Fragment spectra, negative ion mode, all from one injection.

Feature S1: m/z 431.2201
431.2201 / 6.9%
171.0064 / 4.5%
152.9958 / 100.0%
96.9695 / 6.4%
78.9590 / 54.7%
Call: Main product ions: 152.9958 C3H6O5P-, 96.9695 H2O4P-, 78.9590 O3P-. Lipid LPA 18:3 (C21H37O7P, [M-H]-); chains and positions are not fixed. CE 27.5.

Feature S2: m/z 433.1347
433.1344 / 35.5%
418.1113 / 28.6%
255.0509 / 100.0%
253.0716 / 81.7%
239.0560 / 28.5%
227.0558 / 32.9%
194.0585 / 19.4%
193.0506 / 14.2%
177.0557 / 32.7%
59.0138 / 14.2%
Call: Fragments: 255.0509 C11H11O7-, 253.0716 C12H13O6-, 239.0560 C11H11O6-, 227.0558 C10H11O6-, 177.0557 C10H9O3-, 59.0138 C2H3O2-. C18H25O12-; most likely C18H26O12 as [M-H]-. No structure assigned. CE 27.5.

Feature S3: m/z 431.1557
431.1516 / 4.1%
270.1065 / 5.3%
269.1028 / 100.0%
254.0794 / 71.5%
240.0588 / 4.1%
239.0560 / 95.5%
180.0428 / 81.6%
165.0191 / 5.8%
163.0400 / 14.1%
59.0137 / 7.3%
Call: Peaks explained: 269.1028 C13H17O6-, 239.0560 C11H11O6-. C19H27O11-; most likely C19H28O11 as [M-H]-. No structure assigned. CE 27.5.

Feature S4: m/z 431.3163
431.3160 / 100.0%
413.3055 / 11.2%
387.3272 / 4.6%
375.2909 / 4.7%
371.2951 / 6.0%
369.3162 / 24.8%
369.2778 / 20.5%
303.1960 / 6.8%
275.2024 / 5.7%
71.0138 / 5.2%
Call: Peaks explained: 413.3055 C27H41O3-, 371.2951 C25H39O2-, 369.3162 C26H41O-, 303.1960 C19H27O3-, 275.2024 C18H27O2-, 71.0138 C3H3O2-. The ion is C27H43O4-. CE 27.5.

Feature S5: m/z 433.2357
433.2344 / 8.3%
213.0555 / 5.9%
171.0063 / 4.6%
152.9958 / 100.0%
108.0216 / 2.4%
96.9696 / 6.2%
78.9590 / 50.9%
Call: Fragments: 213.0555 C13H9O3-, 152.9958 C3H6O5P-, 96.9696 H2O4P-, 78.9590 O3P-. C21H38O7P-; most likely C21H39O7P as [M-H]-. No structure assigned. Likely class: Glycerophospholipids. CE 27.5.

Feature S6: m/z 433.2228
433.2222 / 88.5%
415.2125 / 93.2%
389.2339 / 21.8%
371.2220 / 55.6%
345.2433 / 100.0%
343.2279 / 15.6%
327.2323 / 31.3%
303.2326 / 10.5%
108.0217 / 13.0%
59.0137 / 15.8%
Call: Peaks explained: 415.2125 C24H31O6-, 389.2339 C23H33O5-, 371.2220 C23H31O4-, 345.2433 C22H33O3-, 327.2323 C22H31O2-, 59.0137 C2H3O2-. C24H33O7-; most likely C24H34O7 as [M-H]-. No structure assigned. CE 27.5.

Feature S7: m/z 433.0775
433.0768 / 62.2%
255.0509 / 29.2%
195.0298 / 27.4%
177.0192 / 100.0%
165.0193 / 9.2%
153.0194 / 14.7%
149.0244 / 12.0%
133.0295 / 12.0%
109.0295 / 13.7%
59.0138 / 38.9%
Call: Main product ions: 255.0509 C11H11O7-, 177.0192 C9H5O4-, 59.0138 C2H3O2-. The ion is C20H17O11-. CE 27.5.

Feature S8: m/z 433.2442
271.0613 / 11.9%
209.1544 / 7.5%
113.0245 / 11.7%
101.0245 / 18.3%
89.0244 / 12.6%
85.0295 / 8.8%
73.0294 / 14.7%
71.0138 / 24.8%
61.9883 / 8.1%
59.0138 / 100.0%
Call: Fragments: 101.0245 C4H5O3-, 73.0294 C3H5O2-, 71.0138 C3H3O2-, 59.0138 C2H3O2-. The ion is C21H37O9-. CE 27.5.

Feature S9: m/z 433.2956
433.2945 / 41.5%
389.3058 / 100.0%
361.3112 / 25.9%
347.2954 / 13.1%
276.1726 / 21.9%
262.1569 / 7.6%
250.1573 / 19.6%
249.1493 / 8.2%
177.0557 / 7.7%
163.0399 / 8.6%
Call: Peaks explained: 389.3058 C25H41O3-, 361.3112 C24H41O2-, 347.2954 C23H39O2-, 163.0399 C9H7O3-. C26H41O5-; most likely C26H42O5 as [M-H]-. No structure assigned. CE 27.5.

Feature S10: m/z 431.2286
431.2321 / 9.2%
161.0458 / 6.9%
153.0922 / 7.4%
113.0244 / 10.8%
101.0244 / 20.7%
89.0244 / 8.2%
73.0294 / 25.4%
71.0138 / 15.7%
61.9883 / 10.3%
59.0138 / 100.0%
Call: Fragment formulas: 101.0244 C4H5O3-, 73.0294 C3H5O2-, 71.0138 C3H3O2-, 59.0138 C2H3O2-. Level 3: related to the [M+CH3COO]- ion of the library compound, CC(O)C=CC1C(C)C(OC2OC(CO)C(O)C(O)C2O)C(O)CC1(C)C, with -H2O (-18.0106 Da). That gives C21H35O9-. The link is tentative. CE 27.5.

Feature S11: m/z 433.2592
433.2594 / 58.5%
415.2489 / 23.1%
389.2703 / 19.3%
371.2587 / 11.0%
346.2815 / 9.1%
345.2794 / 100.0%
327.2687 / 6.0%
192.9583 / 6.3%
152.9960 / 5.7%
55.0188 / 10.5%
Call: Assigned ions: 415.2489 C25H35O5-, 389.2703 C24H37O4-, 345.2794 C23H37O2-. C25H37O6-; most likely C25H38O6 as [M-H]-. No structure assigned. CE 27.5.
Possible structures for C25H38O6 [M-H]- (probability): 2,4-dioctylbenzene-1,3,5-tricarboxylic acid, CCCCCCCCc1c(C(=O)O)cc(C(=O)O)c(CCCCCCCC)c1C(=O)O 0.14; 4,5-dioctylbenzene-1,2,3-tricarboxylic acid, CCCCCCCCc1cc(C(=O)O)c(C(=O)O)c(C(=O)O)c1CCCCCCCC 0.11; 4,5-bis(6-methylheptyl)benzene-1,2,3-tricarboxylic acid, CC(C)CCCCCc1cc(C(=O)O)c(C(=O)O)c(C(=O)O)c1CCCCCC(C)C 0.08; 3,5-bis(2-ethylhexyl)benzene-1,2,4-tricarboxylic acid, CCCCC(CC)Cc1cc(C(=O)O)c(C(=O)O)c(CC(CC)CCCC)c1C(=O)O 0.05; other 0.62

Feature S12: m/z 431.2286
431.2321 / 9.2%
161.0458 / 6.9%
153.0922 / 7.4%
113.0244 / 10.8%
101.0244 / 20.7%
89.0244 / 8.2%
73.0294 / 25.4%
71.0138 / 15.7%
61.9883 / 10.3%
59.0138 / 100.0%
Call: Assigned ions: 113.0244 C5H5O3-, 101.0244 C4H5O3-, 89.0244 C3H5O3-, 73.0294 C3H5O2-, 71.0138 C3H3O2-, 59.0138 C2H3O2-. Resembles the [M+CH3COO]- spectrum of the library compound (CC(O)C=CC1C(C)C(OC2OC(CO)C(O)C(O)C2O)C(O)CC1(C)C, m/z 449.2392); the precursor differs by -H2O. That gives C21H35O9-. The formula is firmer than the structure. CE 27.5.

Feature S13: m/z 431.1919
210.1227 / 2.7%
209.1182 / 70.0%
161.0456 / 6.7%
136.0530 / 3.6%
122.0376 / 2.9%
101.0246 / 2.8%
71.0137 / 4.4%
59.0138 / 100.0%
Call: Assigned ions: 209.1182 C12H17O3-, 161.0456 C6H9O5-, 71.0137 C3H3O2-, 59.0138 C2H3O2-. The ion is C20H31O10-. CE 27.5.

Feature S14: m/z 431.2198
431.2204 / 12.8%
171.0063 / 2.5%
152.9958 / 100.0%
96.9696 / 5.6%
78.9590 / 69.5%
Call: Fragments: 152.9958 C3H6O5P-, 96.9696 H2O4P-, 78.9590 O3P-. Lipid LPA 18:3 (C21H37O7P, [M-H]-); chains and positions are not fixed. CE 27.5.

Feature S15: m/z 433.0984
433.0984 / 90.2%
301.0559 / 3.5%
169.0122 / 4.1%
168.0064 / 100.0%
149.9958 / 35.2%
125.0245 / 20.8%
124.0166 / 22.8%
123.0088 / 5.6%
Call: Tentative composition C17H21O13-. CE 27.5.

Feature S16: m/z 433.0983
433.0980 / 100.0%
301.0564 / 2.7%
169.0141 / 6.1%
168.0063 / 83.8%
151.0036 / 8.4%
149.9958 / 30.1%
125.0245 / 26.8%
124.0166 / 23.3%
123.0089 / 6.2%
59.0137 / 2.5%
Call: Assigned ions: 169.0141 C7H5O5-, 125.0245 C6H5O3-. Tentative composition C17H21O13-. CE 27.5.

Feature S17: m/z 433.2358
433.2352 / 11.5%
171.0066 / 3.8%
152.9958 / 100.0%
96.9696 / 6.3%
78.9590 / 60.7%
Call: Peaks explained: 152.9958 C3H6O5P-, 96.9696 H2O4P-, 78.9590 O3P-. C21H38O7P-; most likely C21H39O7P as [M-H]-. No structure assigned. Likely class: Glycerophospholipids. CE 27.5.

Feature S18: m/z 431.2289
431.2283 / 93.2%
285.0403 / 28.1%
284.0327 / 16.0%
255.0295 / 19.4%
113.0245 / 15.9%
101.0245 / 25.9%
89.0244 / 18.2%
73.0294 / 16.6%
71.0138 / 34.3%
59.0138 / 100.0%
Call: Peaks explained: 101.0245 C4H5O3-, 89.0244 C3H5O3-, 71.0138 C3H3O2-, 59.0138 C2H3O2-. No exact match. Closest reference: Megastigm-5-en-4-one 9-glucoside, CC1=C(CCC(C)OC2OC(CO)C(O)C(O)C2O)C(C)(C)CCC1=O ([M+HCOO]- 417.2130), shifted by +14.0157 (+CH2). So [M+HCOO]- of C20H34O7. The scaffold is a hypothesis. CE 27.5.

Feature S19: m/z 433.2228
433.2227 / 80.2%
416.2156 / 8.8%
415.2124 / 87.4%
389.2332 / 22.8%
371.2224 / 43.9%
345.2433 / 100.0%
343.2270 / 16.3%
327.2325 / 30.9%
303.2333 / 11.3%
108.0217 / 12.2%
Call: C24H33O7-; most likely C24H34O7 as [M-H]-. No structure assigned. CE 27.5.

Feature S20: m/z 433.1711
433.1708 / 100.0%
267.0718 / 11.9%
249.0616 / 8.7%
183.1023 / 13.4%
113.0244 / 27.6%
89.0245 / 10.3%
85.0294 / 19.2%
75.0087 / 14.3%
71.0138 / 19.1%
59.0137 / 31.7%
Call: Assigned ions: 113.0244 C5H5O3-, 85.0294 C4H5O2-, 59.0137 C2H3O2-. The ion is C19H29O11-. CE 27.5.

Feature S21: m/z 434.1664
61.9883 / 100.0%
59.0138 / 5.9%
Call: The ion is best explained as C18H28NO11-. CE 27.5.

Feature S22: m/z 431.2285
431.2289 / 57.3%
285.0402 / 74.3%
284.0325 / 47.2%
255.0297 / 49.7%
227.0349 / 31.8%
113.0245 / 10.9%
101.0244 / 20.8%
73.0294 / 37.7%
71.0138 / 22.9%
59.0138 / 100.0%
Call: Peaks explained: 227.0349 C13H7O4-, 73.0294 C3H5O2-, 71.0138 C3H3O2-, 59.0138 C2H3O2-. C21H35O9-; most likely C21H36O9 as [M-H]-. No structure assigned. CE 27.5.

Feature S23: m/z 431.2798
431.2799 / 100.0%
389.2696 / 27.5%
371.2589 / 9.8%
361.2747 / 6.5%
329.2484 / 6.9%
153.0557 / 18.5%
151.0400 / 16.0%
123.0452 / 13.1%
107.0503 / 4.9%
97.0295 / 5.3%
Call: Assigned ions: 389.2696 C24H37O4-, 153.0557 C8H9O3-. Tentative composition C26H39O5-. CE 27.5.

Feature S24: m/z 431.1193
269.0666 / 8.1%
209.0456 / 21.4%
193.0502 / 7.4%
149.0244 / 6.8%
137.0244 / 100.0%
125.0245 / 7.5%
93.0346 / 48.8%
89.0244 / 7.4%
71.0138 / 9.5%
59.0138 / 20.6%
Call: Fragments: 269.0666 C12H13O7-, 209.0456 C10H9O5-, 137.0244 C7H5O3-, 93.0346 C6H5O-, 71.0138 C3H3O2-, 59.0138 C2H3O2-. C18H23O12-; most likely C18H24O12 as [M-H]-. No structure assigned. CE 27.5.
Possible structures for C18H24O12 [M-H]- (probability): O=C(OC1OC(COC2OCC(O)C(O)C2O)C(O)C(O)C1O)c1ccc(O)cc1 (in silico) 0.06; O=C(O)c1ccc(OC2OC(COC3OCC(O)(CO)C3O)C(O)C(O)C2O)cc1 0.04; Apiosylglucosyl 4-hydroxybenzoate, O=C(OC1OC(COC2OCC(O)(CO)C2O)C(O)C(O)C1O)c1ccc(O)cc1 0.04; O=C(O)c1ccc(OC2OC(COC3OCC(O)C(O)C3O)C(O)C(O)C2O)cc1 (in silico) 0.03; other 0.83

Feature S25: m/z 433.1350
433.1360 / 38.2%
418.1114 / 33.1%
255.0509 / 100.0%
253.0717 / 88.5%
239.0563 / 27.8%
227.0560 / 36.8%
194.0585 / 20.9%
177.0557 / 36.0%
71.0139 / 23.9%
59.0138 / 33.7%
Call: Fragments: 255.0509 C11H11O7-, 253.0717 C12H13O6-, 227.0560 C10H11O6-. C18H25O12-; most likely C18H26O12 as [M-H]-. No structure assigned. CE 27.5.

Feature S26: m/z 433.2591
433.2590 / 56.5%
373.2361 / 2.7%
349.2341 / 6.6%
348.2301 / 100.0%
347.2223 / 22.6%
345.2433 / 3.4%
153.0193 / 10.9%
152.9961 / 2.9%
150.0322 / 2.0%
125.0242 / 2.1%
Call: Peaks explained: 347.2223 C21H31O4-, 153.0193 C7H5O4-. C25H37O6-; most likely C25H38O6 as [M-H]-. No structure assigned. CE 27.5.

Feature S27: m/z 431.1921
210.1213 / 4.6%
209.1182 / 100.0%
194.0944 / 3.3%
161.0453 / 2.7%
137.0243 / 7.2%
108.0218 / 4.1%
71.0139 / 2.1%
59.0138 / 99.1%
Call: C20H31O10-; most likely C18H28O8 as [M+CH3COO]-. No structure assigned. CE 27.5.

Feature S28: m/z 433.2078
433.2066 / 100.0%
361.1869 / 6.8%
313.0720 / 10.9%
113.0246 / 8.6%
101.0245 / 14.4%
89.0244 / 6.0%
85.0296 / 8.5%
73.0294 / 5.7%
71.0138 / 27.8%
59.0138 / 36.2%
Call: Fragments: 361.1869 C17H29O8-, 113.0246 C5H5O3-, 101.0245 C4H5O3-, 85.0296 C4H5O2-, 71.0138 C3H3O2-, 59.0138 C2H3O2-. The ion is C20H33O10-. CE 27.5.

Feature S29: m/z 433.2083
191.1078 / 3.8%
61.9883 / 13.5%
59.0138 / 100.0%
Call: The ion is C20H33O10-. CE 27.5.

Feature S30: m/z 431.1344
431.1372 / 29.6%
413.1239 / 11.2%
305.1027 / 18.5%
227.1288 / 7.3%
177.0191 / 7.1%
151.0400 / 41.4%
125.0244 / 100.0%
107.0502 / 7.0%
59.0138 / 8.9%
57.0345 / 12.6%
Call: Main product ions: 305.1027 C16H17O6-, 151.0400 C8H7O3-, 125.0244 C6H5O3-. C22H23O9-; most likely C22H24O9 as [M-H]-. No structure assigned. CE 27.5.

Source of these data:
Species named by the depositors: Ardisia japonica
MS platform: Q Exactive
Data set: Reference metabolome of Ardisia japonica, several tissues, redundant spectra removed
